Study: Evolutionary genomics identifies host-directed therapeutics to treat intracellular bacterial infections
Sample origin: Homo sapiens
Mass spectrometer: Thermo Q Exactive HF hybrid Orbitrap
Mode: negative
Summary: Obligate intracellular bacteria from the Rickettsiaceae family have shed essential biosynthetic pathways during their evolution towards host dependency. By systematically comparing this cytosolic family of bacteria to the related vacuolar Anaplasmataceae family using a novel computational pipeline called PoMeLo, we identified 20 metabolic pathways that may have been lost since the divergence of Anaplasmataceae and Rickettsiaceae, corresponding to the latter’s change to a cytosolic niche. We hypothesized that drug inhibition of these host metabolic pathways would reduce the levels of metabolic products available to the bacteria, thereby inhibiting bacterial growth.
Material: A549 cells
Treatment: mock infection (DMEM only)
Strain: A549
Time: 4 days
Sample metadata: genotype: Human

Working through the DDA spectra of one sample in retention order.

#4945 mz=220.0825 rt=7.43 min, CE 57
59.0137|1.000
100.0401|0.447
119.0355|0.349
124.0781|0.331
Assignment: Composition C8H14NO6-; not identified further. Confidence 1.00.
Peaks: m/z 119.0355 C4H7O4-; m/z 100.0401 C4H6NO2-; m/z 59.0137 C2H3O2-

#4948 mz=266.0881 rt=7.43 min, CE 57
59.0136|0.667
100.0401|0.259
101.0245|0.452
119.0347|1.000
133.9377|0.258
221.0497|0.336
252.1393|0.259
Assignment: Composition C9H16NO8-; not identified further. Class: Organooxygen compounds. Confidence 1.00.
Peaks: m/z 119.0347 C4H7O4-; m/z 101.0245 C4H5O3-; m/z 100.0401 C4H6NO2-; m/z 59.0136 C2H3O2-

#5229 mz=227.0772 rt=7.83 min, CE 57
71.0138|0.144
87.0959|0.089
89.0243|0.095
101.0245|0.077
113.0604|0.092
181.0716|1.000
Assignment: Composition C7H15O8-; not identified further. Confidence 1.00.
Peaks: m/z 181.0716 C6H13O6- (CH2O2 lost); m/z 113.0604 C6H9O2-; m/z 101.0245 C4H5O3-; m/z 89.0243 C3H5O3-; m/z 71.0138 C3H3O2-

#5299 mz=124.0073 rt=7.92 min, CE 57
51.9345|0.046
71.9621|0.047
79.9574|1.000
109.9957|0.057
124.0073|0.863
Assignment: Likely formula C2H7NO3S ([M-H]-, ion C2H6NO3S-). Confidence 0.98.
Ranked candidates for C2H7NO3S [M-H]-: Taurine, NCCS(=O)(=O)O: 0.44; not listed: 0.56

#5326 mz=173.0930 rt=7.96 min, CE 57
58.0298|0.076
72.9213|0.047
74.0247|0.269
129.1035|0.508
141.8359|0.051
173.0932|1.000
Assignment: Likely formula C7H14N2O3 ([M-H]-, ion C7H13N2O3-). Class: Carboxylic acids and derivatives. Confidence 1.00.
Ranked candidates for C7H14N2O3 [M-H]-: val-gly, CC(C)C(N)C(=O)NCC(=O)O: 0.46; not listed: 0.54
Peaks: m/z 173.0932 C7H13N2O3- (precursor); m/z 129.1035 C6H13N2O- (CO2 lost); m/z 74.0247 C2H4NO2- (C5H9NO lost); m/z 58.0298 C2H4NO-
